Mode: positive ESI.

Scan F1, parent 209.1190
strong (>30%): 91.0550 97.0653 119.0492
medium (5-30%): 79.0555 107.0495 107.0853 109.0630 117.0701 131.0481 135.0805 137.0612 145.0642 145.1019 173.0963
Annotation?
Composition C12H17O3+; not identified further. Confidence 1.00. It comes off at 14.1 min.
Ranked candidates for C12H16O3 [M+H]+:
- CCC(=O)CCC=CC1CC=CC(=O)O1 (in silico) 0.12
- none of these 0.88
Annotated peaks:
- 173.0963 = C12H13O+
- 145.1019 = C11H13+
- 145.0642 = C10H9O+
- 135.0805 = C9H11O+
- 119.0492 = C8H7O+
- 117.0701 = C9H9+
- 107.0853 = C8H11+
- 107.0495 = C7H7O+
- 97.0653 = C6H9O+
- 91.0550 = C7H7+

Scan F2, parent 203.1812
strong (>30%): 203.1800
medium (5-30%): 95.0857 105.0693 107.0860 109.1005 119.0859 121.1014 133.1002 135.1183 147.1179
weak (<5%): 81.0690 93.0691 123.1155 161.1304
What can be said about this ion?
Composition C15H23+; not identified further. May be an in-source fragment. Confidence 0.97. It comes off at 14.5 min.
Annotated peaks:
- 203.1800 = precursor
- 119.0859 = C9H11+
- 109.1005 = C8H13+
- 107.0860 = C8H11+
- 105.0693 = C8H9+
- 95.0857 = C7H11+
- 93.0691 = C7H9+
- 81.0690 = C6H9+

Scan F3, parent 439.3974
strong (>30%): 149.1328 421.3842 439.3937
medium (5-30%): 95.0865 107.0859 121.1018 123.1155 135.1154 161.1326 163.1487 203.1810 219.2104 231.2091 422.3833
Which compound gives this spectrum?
Composition C31H51O+; not identified further. Class: Prenol lipids. Confidence 1.00. It comes off at 14.5 min.
Annotated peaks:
- 439.3937 = precursor
- 421.3842 = C31H49+
- 219.2104 = C16H27+
- 163.1487 = C12H19+
- 161.1326 = C12H17+
- 107.0859 = C8H11+
- 95.0865 = C7H11+

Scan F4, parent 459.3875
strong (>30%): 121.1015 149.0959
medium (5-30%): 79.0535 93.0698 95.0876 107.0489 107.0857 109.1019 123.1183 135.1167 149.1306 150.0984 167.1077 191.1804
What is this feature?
Ion C30H51O3+, likely [M+H]+ of C30H50O3; structure open. Confidence 0.92. It comes off at 14.5 min.
Annotated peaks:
- 191.1804 = C14H23+
- 167.1077 = C10H15O2+
- 149.0959 = C10H13O+
- 135.1167 = C10H15+
- 109.1019 = C8H13+
- 107.0857 = C8H11+
- 107.0489 = C7H7O+
- 93.0698 = C7H9+
- 79.0535 = C6H7+

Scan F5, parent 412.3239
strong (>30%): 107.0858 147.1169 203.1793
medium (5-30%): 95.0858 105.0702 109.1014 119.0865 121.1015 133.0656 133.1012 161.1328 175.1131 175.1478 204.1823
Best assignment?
Ion C27H42NO2+, likely [M+NH4]+ of C27H38O2; structure open. Class: Prenol lipids. Confidence 0.94. It comes off at 14.6 min.
Annotated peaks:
- 203.1793 = C15H23+
- 175.1478 = C13H19+
- 161.1328 = C12H17+
- 133.1012 = C10H13+
- 133.0656 = C9H9O+
- 119.0865 = C9H11+
- 109.1014 = C8H13+
- 107.0858 = C8H11+
- 105.0702 = C8H9+
- 95.0858 = C7H11+

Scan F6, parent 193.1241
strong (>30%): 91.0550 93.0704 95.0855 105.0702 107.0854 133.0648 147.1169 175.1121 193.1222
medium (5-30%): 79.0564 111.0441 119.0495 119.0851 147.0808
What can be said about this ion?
Composition C12H17O2+; not identified further. Confidence 1.00. It comes off at 14.6 min.
Annotated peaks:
- 193.1222 = precursor
- 175.1121 = C12H15O+
- 147.0808 = C10H11O+
- 133.0648 = C9H9O+
- 119.0851 = C9H11+
- 119.0495 = C8H7O+
- 111.0441 = C6H7O2+
- 107.0854 = C8H11+
- 105.0702 = C8H9+
- 95.0855 = C7H11+
- 93.0704 = C7H9+
- 91.0550 = C7H7+

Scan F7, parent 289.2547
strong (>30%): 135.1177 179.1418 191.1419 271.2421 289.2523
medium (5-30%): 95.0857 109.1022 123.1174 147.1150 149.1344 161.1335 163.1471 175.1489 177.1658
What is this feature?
Composition C20H33O+; not identified further. Confidence 1.00. It comes off at 14.7 min.
Ranked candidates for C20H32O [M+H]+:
- C=C1CCC2OC2(C)CCC2C1CC2(C)C1CCCCC1 0.04
- C=C1CCC2OC2(C)CCC(C)(CCC=C(C)C)C2CC12 0.04
- C=C1CCC2OC2(C)CCC2C1CC2(C)CCC=C(C)C 0.03
- none of these 0.89
Annotated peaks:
- 289.2523 = precursor
- 271.2421 = C20H31+
- 175.1489 = C13H19+
- 161.1335 = C12H17+
- 135.1177 = C10H15+
- 123.1174 = C9H15+
- 109.1022 = C8H13+
- 95.0857 = C7H11+

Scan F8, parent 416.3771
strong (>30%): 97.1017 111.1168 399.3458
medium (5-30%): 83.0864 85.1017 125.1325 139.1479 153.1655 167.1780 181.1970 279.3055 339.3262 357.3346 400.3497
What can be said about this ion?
Ion C24H50NO4+, likely [M+NH4]+ of C24H46O4; structure open. Confidence 0.99. It comes off at 14.9 min.
Annotated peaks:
- 399.3458 = C24H47O4+
- 339.3262 = C22H43O2+
- 279.3055 = C20H39+
- 139.1479 = C10H19+
- 125.1325 = C9H17+
- 111.1168 = C8H15+
- 97.1017 = C7H13+
- 85.1017 = C6H13+
- 83.0864 = C6H11+

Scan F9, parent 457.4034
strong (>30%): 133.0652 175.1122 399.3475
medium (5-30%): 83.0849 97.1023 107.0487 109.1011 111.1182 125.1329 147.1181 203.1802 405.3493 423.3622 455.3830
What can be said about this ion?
Composition C26H53N2O4+; not identified further. Another ion of the same compound would help confirm this. Confidence 0.93. It comes off at 14.9 min.
Annotated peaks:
- 405.3493 = C25H45N2O2+
- 399.3475 = C24H47O4+
- 203.1802 = C15H23+
- 175.1122 = C12H15O+
- 133.0652 = C9H9O+
- 125.1329 = C9H17+
- 109.1011 = C8H13+
- 107.0487 = C7H7O+
- 97.1023 = C7H13+
- 83.0849 = C6H11+

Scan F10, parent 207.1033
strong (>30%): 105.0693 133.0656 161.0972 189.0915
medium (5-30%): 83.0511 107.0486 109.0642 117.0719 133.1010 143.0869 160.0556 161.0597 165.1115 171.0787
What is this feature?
Ion C12H15O3+, likely [M+H]+ of C12H14O3; structure open. Confidence 0.95. It comes off at 15.1 min.
Annotated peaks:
- 189.0915 = C12H13O2+
- 161.0972 = C11H13O+
- 161.0597 = C10H9O2+
- 133.1010 = C10H13+
- 133.0656 = C9H9O+
- 109.0642 = C7H9O+
- 107.0486 = C7H7O+
- 105.0693 = C8H9+

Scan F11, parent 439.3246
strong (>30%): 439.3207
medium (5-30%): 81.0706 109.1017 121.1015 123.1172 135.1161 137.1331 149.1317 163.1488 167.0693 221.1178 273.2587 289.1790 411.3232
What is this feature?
Composition C29H43O3+; not identified further. Confidence 1.00. It comes off at 15.2 min.
Ranked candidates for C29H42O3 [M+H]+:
- CC(C)=CCCC(C)=CCCC(C)=CCCC1(C)CCc2c(C=O)c(O)c(C)c(C)c2O1 0.17
- CC(C)=CCCC(C)=CCCC(C)=CCCC1(C)CCc2c(C)c(OC=O)cc(C)c2O1 0.03
- CC(C)=CCCC(C)=CCCC(C)=CCCC1(C)CCc2c(C)c(O)c(C=O)c(C)c2O1 0.03
- none of these 0.77
Annotated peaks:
- 439.3207 = precursor
- 289.1790 = C18H25O3+
- 273.2587 = C20H33+
- 221.1178 = C13H17O3+
- 163.1488 = C12H19+
- 137.1331 = C10H17+
- 135.1161 = C10H15+
- 123.1172 = C9H15+
- 109.1017 = C8H13+
- 81.0706 = C6H9+

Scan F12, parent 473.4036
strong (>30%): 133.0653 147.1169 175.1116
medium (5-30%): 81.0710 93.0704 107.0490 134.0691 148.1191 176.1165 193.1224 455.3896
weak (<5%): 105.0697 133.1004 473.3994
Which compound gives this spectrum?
Composition C31H53O3+; not identified further. Confidence 0.99. It comes off at 15.5 min.
Annotated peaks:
- 473.3994 = precursor
- 455.3896 = C31H51O2+
- 193.1224 = C12H17O2+
- 175.1116 = C12H15O+
- 133.1004 = C10H13+
- 133.0653 = C9H9O+
- 107.0490 = C7H7O+
- 105.0697 = C8H9+
- 93.0704 = C7H9+
- 81.0710 = C6H9+

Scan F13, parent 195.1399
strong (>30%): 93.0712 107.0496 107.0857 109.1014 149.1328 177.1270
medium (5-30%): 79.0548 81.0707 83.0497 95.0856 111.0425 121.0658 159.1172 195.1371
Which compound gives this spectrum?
Composition C12H19O2+; not identified further. Confidence 1.00. It comes off at 15.6 min.
Annotated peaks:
- 195.1371 = precursor
- 177.1270 = C12H17O+
- 159.1172 = C12H15+
- 121.0658 = C8H9O+
- 109.1014 = C8H13+
- 107.0857 = C8H11+
- 107.0496 = C7H7O+
- 95.0856 = C7H11+
- 83.0497 = C5H7O+
- 81.0707 = C6H9+
- 79.0548 = C6H7+

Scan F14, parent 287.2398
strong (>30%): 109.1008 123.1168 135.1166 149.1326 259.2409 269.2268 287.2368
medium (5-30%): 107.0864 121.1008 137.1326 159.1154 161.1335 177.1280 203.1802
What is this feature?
Composition C20H31O+; not identified further. Confidence 1.00. It comes off at 15.6 min.
Annotated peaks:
- 287.2368 = precursor
- 269.2268 = C20H29+
- 203.1802 = C15H23+
- 177.1280 = C12H17O+
- 161.1335 = C12H17+
- 137.1326 = C10H17+
- 135.1166 = C10H15+
- 123.1168 = C9H15+
- 109.1008 = C8H13+
- 107.0864 = C8H11+

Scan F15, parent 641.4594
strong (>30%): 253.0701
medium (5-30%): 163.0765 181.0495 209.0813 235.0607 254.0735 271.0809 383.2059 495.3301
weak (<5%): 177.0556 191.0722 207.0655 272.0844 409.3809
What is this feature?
Unknown. It comes off at 15.7 min.

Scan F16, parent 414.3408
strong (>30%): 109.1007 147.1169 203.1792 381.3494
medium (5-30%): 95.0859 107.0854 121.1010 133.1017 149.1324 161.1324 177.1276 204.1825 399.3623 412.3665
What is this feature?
Ion C27H44NO2+, likely [M+NH4]+ of C27H40O2; structure open. Class: Prenol lipids. Confidence 0.91. It comes off at 15.7 min.
Annotated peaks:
- 203.1792 = C15H23+
- 177.1276 = C12H17O+
- 161.1324 = C12H17+
- 133.1017 = C10H13+
- 109.1007 = C8H13+
- 107.0854 = C8H11+
- 95.0859 = C7H11+

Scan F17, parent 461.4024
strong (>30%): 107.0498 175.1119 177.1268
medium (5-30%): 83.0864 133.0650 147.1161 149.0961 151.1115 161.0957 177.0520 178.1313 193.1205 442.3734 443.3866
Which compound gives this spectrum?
Composition C30H53O3+; not identified further. Confidence 0.99. It comes off at 15.8 min.
Annotated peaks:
- 177.1268 = C12H17O+
- 175.1119 = C12H15O+
- 161.0957 = C11H13O+
- 151.1115 = C10H15O+
- 149.0961 = C10H13O+
- 133.0650 = C9H9O+
- 107.0498 = C7H7O+
- 83.0864 = C6H11+

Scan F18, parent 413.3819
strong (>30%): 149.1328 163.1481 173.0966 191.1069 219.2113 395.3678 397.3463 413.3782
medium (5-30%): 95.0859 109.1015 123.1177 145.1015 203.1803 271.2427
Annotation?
Composition C29H49O+; not identified further. Confidence 1.00. It comes off at 16.1 min.
Annotated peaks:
- 413.3782 = precursor
- 397.3463 = C28H45O+
- 395.3678 = C29H47+
- 271.2427 = C20H31+
- 219.2113 = C16H27+
- 203.1803 = C15H23+
- 173.0966 = C12H13O+
- 163.1481 = C12H19+
- 145.1015 = C11H13+
- 123.1177 = C9H15+
- 109.1015 = C8H13+
- 95.0859 = C7H11+

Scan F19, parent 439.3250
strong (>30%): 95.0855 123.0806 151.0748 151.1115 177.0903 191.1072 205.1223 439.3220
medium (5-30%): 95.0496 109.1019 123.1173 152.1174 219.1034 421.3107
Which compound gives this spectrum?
Ion C29H43O3+, likely [M+H]+ of C29H42O3; structure open. Confidence 0.92. It comes off at 16.3 min.
Annotated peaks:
- 439.3220 = precursor
- 421.3107 = C29H41O2+
- 205.1223 = C13H17O2+
- 191.1072 = C12H15O2+
- 177.0903 = C11H13O2+
- 151.1115 = C10H15O+
- 151.0748 = C9H11O2+
- 123.1173 = C9H15+
- 123.0806 = C8H11O+
- 109.1019 = C8H13+
- 95.0855 = C7H11+
- 95.0496 = C6H7O+

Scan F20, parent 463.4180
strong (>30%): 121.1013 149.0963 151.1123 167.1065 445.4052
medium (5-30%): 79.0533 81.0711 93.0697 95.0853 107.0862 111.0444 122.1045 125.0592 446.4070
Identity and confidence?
Best formula C30H54O3 as [M+H]+; not identified further. It comes off at 16.6 min.
Annotated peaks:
- 445.4052 = C30H53O2+
- 167.1065 = C10H15O2+
- 151.1123 = C10H15O+
- 149.0963 = C10H13O+
- 125.0592 = C7H9O2+
- 111.0444 = C6H7O2+
- 107.0862 = C8H11+
- 95.0853 = C7H11+
- 93.0697 = C7H9+

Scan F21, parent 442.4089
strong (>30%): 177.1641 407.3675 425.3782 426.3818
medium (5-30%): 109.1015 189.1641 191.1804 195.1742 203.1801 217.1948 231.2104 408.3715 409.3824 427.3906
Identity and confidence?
Composition C30H52NO+; not identified further. Another ion of the same compound would help confirm this. Confidence 0.97. It comes off at 16.7 min.
Annotated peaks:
- 425.3782 = C30H49O+
- 407.3675 = C30H47+
- 231.2104 = C17H27+
- 217.1948 = C16H25+
- 203.1801 = C15H23+
- 195.1742 = C13H23O+
- 191.1804 = C14H23+
- 189.1641 = C14H21+
- 177.1641 = C13H21+
- 109.1015 = C8H13+

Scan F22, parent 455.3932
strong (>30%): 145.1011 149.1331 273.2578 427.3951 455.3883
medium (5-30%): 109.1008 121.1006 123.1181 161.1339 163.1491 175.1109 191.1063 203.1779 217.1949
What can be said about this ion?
Composition C31H51O2+; not identified further. Class: Prenol lipids. Confidence 0.99. It comes off at 16.8 min.
Annotated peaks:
- 455.3883 = precursor
- 427.3951 = C30H51O+
- 273.2578 = C20H33+
- 217.1949 = C16H25+
- 191.1063 = C12H15O2+
- 163.1491 = C12H19+
- 145.1011 = C11H13+
- 109.1008 = C8H13+

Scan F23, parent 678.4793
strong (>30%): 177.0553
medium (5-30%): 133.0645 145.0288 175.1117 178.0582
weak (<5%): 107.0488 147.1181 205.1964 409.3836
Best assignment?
Ion C42H64NO6+, likely [M+NH4]+ of C42H60O6; structure open. Confidence 0.98. It comes off at 17.0 min.
Annotated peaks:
- 177.0553 = C10H9O3+
- 175.1117 = C12H15O+
- 145.0288 = C9H5O2+
- 133.0645 = C9H9O+

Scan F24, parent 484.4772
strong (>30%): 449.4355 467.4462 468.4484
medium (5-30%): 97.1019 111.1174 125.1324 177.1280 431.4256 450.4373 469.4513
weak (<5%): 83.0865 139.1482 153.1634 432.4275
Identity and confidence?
Ion C30H62NO3+, likely [M+NH4]+ of C30H58O3; structure open. Confidence 0.98. It comes off at 17.0 min.
Annotated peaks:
- 467.4462 = C30H59O3+
- 449.4355 = C30H57O2+
- 431.4256 = C30H55O+
- 177.1280 = C12H17O+
- 139.1482 = C10H19+
- 125.1324 = C9H17+
- 111.1174 = C8H15+
- 97.1019 = C7H13+
- 83.0865 = C6H11+

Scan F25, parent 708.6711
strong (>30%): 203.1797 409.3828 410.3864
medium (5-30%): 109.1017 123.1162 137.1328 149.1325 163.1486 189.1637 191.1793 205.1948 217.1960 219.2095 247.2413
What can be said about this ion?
Ion C48H86NO2+, likely [M+NH4]+ of C48H82O2; structure open. Confidence 0.98. It comes off at 17.2 min.
Annotated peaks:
- 409.3828 = C30H49+
- 247.2413 = C18H31+
- 217.1960 = C16H25+
- 205.1948 = C15H25+
- 203.1797 = C15H23+
- 191.1793 = C14H23+
- 189.1637 = C14H21+
- 163.1486 = C12H19+
- 137.1328 = C10H17+
- 123.1162 = C9H15+
- 109.1017 = C8H13+

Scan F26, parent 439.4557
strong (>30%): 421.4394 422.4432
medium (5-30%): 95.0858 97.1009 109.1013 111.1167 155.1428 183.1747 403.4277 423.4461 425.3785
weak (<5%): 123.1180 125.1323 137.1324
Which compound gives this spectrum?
Ion C29H59O2+, likely [M+H]+ of C29H58O2; structure open. Class: Fatty Acyls. Confidence 0.98. It comes off at 17.4 min.
Annotated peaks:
- 421.4394 = C29H57O+
- 183.1747 = C12H23O+
- 155.1428 = C10H19O+
- 137.1324 = C10H17+
- 125.1323 = C9H17+
- 123.1180 = C9H15+
- 111.1167 = C8H15+
- 109.1013 = C8H13+
- 97.1009 = C7H13+
- 95.0858 = C7H11+

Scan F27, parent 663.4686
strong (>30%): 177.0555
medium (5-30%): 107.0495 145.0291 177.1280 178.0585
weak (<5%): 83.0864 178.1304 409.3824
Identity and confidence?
Composition C42H63O6+; not identified further. Confidence 0.95. It comes off at 17.5 min.
Annotated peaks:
- 177.1280 = C12H17O+
- 177.0555 = C10H9O3+
- 145.0291 = C9H5O2+
- 107.0495 = C7H7O+

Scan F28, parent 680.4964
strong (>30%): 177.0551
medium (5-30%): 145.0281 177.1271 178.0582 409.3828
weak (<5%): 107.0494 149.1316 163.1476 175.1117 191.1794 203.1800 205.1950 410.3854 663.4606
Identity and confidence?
Ion C42H66NO6+, likely [M+NH4]+ of C42H62O6; structure open. Confidence 0.94. It comes off at 17.6 min.
Annotated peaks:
- 409.3828 = C30H49+
- 205.1950 = C15H25+
- 203.1800 = C15H23+
- 177.1271 = C12H17O+
- 177.0551 = C10H9O3+
- 145.0281 = C9H5O2+
- 107.0494 = C7H7O+

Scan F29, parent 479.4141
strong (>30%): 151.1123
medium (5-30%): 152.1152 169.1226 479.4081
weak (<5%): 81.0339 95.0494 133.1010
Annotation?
Tentative composition C30H55O4+. Another ion of the same compound would help confirm this. Confidence 0.85. It comes off at 17.9 min.
Annotated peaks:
- 479.4081 = precursor
- 169.1226 = C10H17O2+
- 151.1123 = C10H15O+

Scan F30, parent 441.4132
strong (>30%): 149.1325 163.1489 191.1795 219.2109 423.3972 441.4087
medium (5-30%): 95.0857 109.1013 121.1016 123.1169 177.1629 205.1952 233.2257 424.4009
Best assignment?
Composition C31H53O+; not identified further. Class: Prenol lipids. Confidence 1.00. It comes off at 18.0 min.
Annotated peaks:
- 441.4087 = precursor
- 423.3972 = C31H51+
- 233.2257 = C17H29+
- 219.2109 = C16H27+
- 205.1952 = C15H25+
- 191.1795 = C14H23+
- 163.1489 = C12H19+
- 123.1169 = C9H15+
- 109.1013 = C8H13+
- 95.0857 = C7H11+

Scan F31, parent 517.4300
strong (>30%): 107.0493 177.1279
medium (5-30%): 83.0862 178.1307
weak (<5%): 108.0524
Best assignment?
Level 4: C33H56O4 | [M+H]+. It comes off at 18.1 min.
Annotated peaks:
- 177.1279 = C12H17O+
- 107.0493 = C7H7O+
- 83.0862 = C6H11+

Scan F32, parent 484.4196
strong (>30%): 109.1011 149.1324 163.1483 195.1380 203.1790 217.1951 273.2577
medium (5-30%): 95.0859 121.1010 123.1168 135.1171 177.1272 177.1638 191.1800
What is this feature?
Tentative composition C32H54NO2+. Confidence 0.74. It comes off at 18.1 min.
Annotated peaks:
- 273.2577 = C20H33+
- 217.1951 = C16H25+
- 203.1790 = C15H23+
- 195.1380 = C12H19O2+
- 191.1800 = C14H23+
- 177.1638 = C13H21+
- 177.1272 = C12H17O+
- 163.1483 = C12H19+
- 135.1171 = C10H15+
- 123.1168 = C9H15+
- 109.1011 = C8H13+
- 95.0859 = C7H11+

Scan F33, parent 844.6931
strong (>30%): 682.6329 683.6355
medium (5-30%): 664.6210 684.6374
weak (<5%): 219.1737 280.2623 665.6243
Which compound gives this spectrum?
Ion C48H94NO10+, likely [M+H]+ of C48H93NO10; structure open. Class: Sphingolipids. Confidence 0.94. It comes off at 18.8 min.
Annotated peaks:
- 682.6329 = C42H84NO5+

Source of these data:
Species: Euphorbia hyssopifolia
Mass spectrometer: Maxis II q-TOF
Preparation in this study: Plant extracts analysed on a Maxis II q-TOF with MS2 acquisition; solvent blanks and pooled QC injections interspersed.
Material: stem
Dataset: Various plant parts
